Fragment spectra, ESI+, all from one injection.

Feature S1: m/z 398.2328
strong (>30%): 398.233 [precursor] 149.023 [C8H5O3+]
medium (5-30%): 357.147 338.305 296.128 [C18H18NO3+] 268.097 [C16H14NO3+] 240.102 [C15H14NO2+] 150.027
weak (<5%): 369.194 184.073 129.055 95.086 85.102 [C6H13+] 71.086
Interpretation: Composition C24H32NO4+; not identified further. tR 5.0 min.

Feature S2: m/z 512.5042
strong (>30%): 512.504 [precursor] 283.263 [C18H35O2+] 256.264 [C16H34NO+]
medium (5-30%): 284.267 274.274 [C16H36NO2+] 257.267 129.055 [C6H9O3+] 85.102 [C6H13+] 71.086 [C5H11+] 57.071 [C4H9+]
weak (<5%): 228.232 147.065 111.044 [C6H7O2+] 101.060
Interpretation: Composition C32H66NO3+; not identified further. tR 5.2 min.

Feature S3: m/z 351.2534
strong (>30%): 165.128 [C11H17O+]
medium (5-30%): 351.253 [precursor] 291.232 [C19H31O2+] 289.216 [C19H29O2+] 252.232 191.143 [C13H19O+] 166.131 137.096 [C9H13O+] 109.065 [C7H9O+] 99.081 [C6H11O+] 95.086 [C7H11+] 71.086 [C5H11+] 60.082
weak (<5%): 81.071 [C6H9+]
Interpretation: Composition C21H35O4+; not identified further. tR 5.3 min.

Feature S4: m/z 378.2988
strong (>30%): 88.076 [C4H10NO+]
medium (5-30%): 378.300 [precursor] 362.190 332.292 291.232 [C19H31O2+] 280.227 [C17H30NO2+] 89.060 71.086 [C5H11+]
weak (<5%): 363.194 292.235 165.127 [C11H17O+] 133.086 115.087 99.081 [C6H11O+]
Interpretation: Composition C23H40NO3+; not identified further. tR 5.3 min.

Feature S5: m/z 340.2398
strong (>30%): 284.175 283.169 [C19H23O2+] 177.128 [C12H17O+] 164.120 [C11H16O+•] 149.096 [C10H13O+]
medium (5-30%): 296.295 269.154 [C18H21O2+] 228.115 [C15H16O2+•] 178.131 161.096 [C11H13O+] 121.065 [C8H9O+] 97.102 83.086 57.071 [C4H9+]
Interpretation: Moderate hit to 2,2`-Methylenebis(6-tert-butyl-p-cresol), Cc1cc(Cc2cc(C)cc(C(C)(C)C)c2O)c(O)c(C(C)(C)C)c1; C23H32O2 as [M]+. The formula is firmer than the structure. tR 5.2 min.

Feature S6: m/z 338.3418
strong (>30%): 149.133 [C11H17+] 135.117 [C10H15+] 121.102 [C9H13+] 114.092 [C6H12NO+] 111.117 [C8H15+] 109.102 [C8H13+] 100.076 [C5H10NO+] 97.102 [C7H13+] 95.086 [C7H11+] 83.086 [C6H11+] 81.071 [C6H9+] 71.086 [C5H11+] 69.071 [C5H9+] 57.071 [C4H9+]
Interpretation: Composition C22H44NO+; not identified further. tR 5.1 min.

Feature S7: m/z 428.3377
strong (>30%): 319.300 [C22H39O+] 247.170 189.016 177.128 [C12H17O+] 109.102 [C8H13+] 97.102 [C7H13+] 95.086 [C7H11+] 83.086 [C6H11+] 81.071 [C6H9+]
medium (5-30%): 338.342 [C22H44NO+] 317.136 301.141 123.117 [C9H15+] 121.065 [C8H9O+]
Interpretation: Composition C24H46NO5+; not identified further. tR 5.0 min.

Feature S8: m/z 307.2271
strong (>30%): 165.128 [C11H17O+] 95.086 [C7H11+] 81.071 [C6H9+] 72.045
medium (5-30%): 307.227 [precursor] 184.170 156.139 142.123 128.107 123.117 [C9H15+] 114.092 109.102 [C8H13+] 109.065 [C7H9O+] 67.055 [C5H7+]
Interpretation: Composition C19H31O3+; not identified further. tR 5.3 min.

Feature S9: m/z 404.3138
strong (>30%): 358.308 [C22H41NNaO+]
medium (5-30%): 404.316 [precursor] 363.162 359.819 359.311 336.803 328.014
weak (<5%): 342.328 318.792 285.816 185.081 129.019 95.086 57.071
Interpretation: Composition C23H43NNaO3+; not identified further. This ion alone may not settle the call. tR 5.3 min.

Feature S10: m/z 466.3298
strong (>30%): 312.326 [C20H42NO+] 294.316 [C20H40N+]
medium (5-30%): 392.292 [C20H43NO4P+] 313.330 295.319 155.011 [C3H8O5P+]
weak (<5%): 448.319 [C23H47NO5P+] 84.081
Interpretation: Likely formula C23H48NO6P ([M+H]+, ion C23H49NO6P+). Class: Glycerophospholipids. tR 5.2 min.
Chance of each structure for C23H48NO6P [M+H]+: CCCCCCCCC=CCCCCCCCCNCCOP(=O)(O)OCC(O)CO (in silico) (9%); none of these (91%)

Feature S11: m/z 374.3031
strong (>30%): 374.303 [precursor] 312.290 [C19H38NO2+]
medium (5-30%): 313.293 294.279 [C19H36NO+] 91.058 88.022 72.045 [C3H6NO+]
weak (<5%): 295.284 287.008 177.127 114.074 93.055 90.018 89.026
Interpretation: Composition C22H41NNaO2+; not identified further. This ion alone may not settle the call. tR 5.0 min.

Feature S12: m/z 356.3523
strong (>30%): 296.295 [C19H38NO+]
medium (5-30%): 308.900 117.103 100.076 [C5H10NO+] 99.092 91.058
weak (<5%): 326.911 309.901 285.011 133.975 115.964
Interpretation: Composition C22H46NO2+; not identified further. tR 5.2 min.

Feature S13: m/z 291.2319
strong (>30%): 291.232 [precursor] 235.169 [C15H23O2+] 165.128 [C11H17O+] 109.065 [C7H9O+]
medium (5-30%): 166.131 121.101 [C9H13+] 109.102 [C8H13+] 107.086 [C8H11+] 99.081 [C6H11O+] 95.086 [C7H11+] 93.070 [C7H9+] 81.071 [C6H9+] 71.086 [C5H11+] 69.071 [C5H9+]
Interpretation: Composition C19H31O2+; not identified further. tR 5.4 min.

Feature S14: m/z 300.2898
strong (>30%): 62.061 [C2H8NO+]
medium (5-30%): 283.262 282.279 [C18H36NO+] 269.267 268.264 95.086 [C7H11+] 85.102 [C6H13+] 71.086 [C5H11+] 57.071 [C4H9+]
weak (<5%): 240.233 109.102 [C8H13+] 97.102 [C7H13+] 83.086 [C6H11+] 81.071 [C6H9+]
Interpretation: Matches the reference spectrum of Palmitoylethanolamide. Formula C18H37NO2, ion [M+H]+, structure CCCCCCCCCCCCCCCC(=O)NCCO. Branching and double-bond position are not determined by this spectrum. tR 5.1 min.

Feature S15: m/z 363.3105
strong (>30%): 133.086 89.060
medium (5-30%): 151.097 [C6H15O4+] 107.071 [C4H11O3+] 85.102 [C6H13+] 71.086 [C5H11+] 57.071 [C4H9+]
weak (<5%): 195.123 [C8H19O5+] 177.112 130.086 99.117 [C7H15+] 97.101 [C7H13+] 90.063 73.066 [C4H9O+]
Interpretation: [M+H]+ of C20H42O5. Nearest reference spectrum 3,6,9,12-Tetraoxatetracosan-1-ol, CCCCCCCCCCCCOCCOCCOCCOCCO; the fit is partial, so an isomer is as likely. Chain, branch and double-bond positions are not determined. tR 5.1 min.

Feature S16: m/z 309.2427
strong (>30%): 309.243 [precursor] 291.232 [C19H31O2+]
medium (5-30%): 193.159 [C13H21O+] 165.128 [C11H17O+] 149.133 [C11H17+] 135.117 [C10H15+] 121.102 [C9H13+] 107.086 [C8H11+] 99.081 [C6H11O+] 95.086 [C7H11+] 93.070 [C7H9+] 83.085 [C6H11+] 81.070 [C6H9+] 71.085 [C5H11+]
Interpretation: Composition C19H33O3+; not identified further. tR 5.2 min.

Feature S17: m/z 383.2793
strong (>30%): 291.232 [C19H31O2+]
medium (5-30%): 383.279 [precursor] 336.895 308.900 292.235 235.169 [C15H23O2+] 165.128 [C11H17O+] 122.097 111.117 [C8H15+] 109.102 [C8H13+] 97.102 [C7H13+] 95.086 [C7H11+] 83.086 [C6H11+] 81.071 [C6H9+]
Interpretation: Likely formula C22H38O5 ([M+H]+, ion C22H39O5+). Class: Fatty Acyls. tR 5.0 min.
Chance of each structure for C22H38O5 [M+H]+: CCCCCc1cc(C)c(CCCCCCCCC(=O)OCC(O)CO)o1 (in silico) (8%); CCCCc1oc(CCCCCCCCC(=O)OCC(O)CO)c(C)c1C (in silico) (4%); none of these (88%)

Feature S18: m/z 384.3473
strong (>30%): 338.343 [C22H44NO+] 324.326 [C21H42NO+] 321.315 303.305 [C22H39+] 149.133 [C11H17+] 135.117 [C10H15+] 114.092 [C6H12NO+] 111.117 [C8H15+] 109.102 [C8H13+] 97.102 [C7H13+] 95.086 [C7H11+] 83.086 [C6H11+] 81.071 [C6H9+] 69.071 [C5H9+]
Interpretation: Composition C23H46NO3+; not identified further. tR 5.4 min.

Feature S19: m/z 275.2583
strong (>30%): 107.071 [C4H11O3+] 89.060 85.102 [C6H13+] 71.086 [C5H11+] 57.071 [C4H9+]
medium (5-30%): 269.877 256.264 251.865 219.991 214.985 151.941 106.087 105.034 88.076
Interpretation: Likely formula C16H34O3 ([M+H]+, ion C16H35O3+). tR 5.1 min.
Chance of each structure for C16H34O3 [M+H]+: 2-(2-dodecoxyethoxy)ethanol, CCCCCCCCCCCCOCCOCCO (44%); 2-[2-(9-methylundecoxy)ethoxy]ethanol, CCC(C)CCCCCCCCOCCOCCO (3%); none of these (53%)

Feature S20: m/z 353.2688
strong (>30%): 291.232 [C19H31O2+]
medium (5-30%): 353.270 [precursor] 292.235 235.169 [C15H23O2+] 193.159 [C13H21O+] 165.128 [C11H17O+] 107.086 [C8H11+] 99.081 [C6H11O+] 95.086 [C7H11+] 93.070 [C7H9+] 81.071 [C6H9+] 71.086 [C5H11+]
weak (<5%): 121.101 [C9H13+] 109.065 [C7H9O+]
Interpretation: Likely formula C21H36O4 ([M+H]+, ion C21H37O4+). tR 5.3 min.
Chance of each structure for C21H36O4 [M+H]+: CCCCCc1cc(C)c(CCCCCCCCC(=O)OCCO)o1 (in silico) (15%); CCCCc1oc(CCCCCCCCC(=O)OCCO)c(C)c1C (in silico) (3%); none of these (82%)

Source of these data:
Source: Mus musculus
Mass spectrometer: Q Exactive Plus
Treatment: acetamiprid
Strain: Neuro-2a
Material: cells
Project: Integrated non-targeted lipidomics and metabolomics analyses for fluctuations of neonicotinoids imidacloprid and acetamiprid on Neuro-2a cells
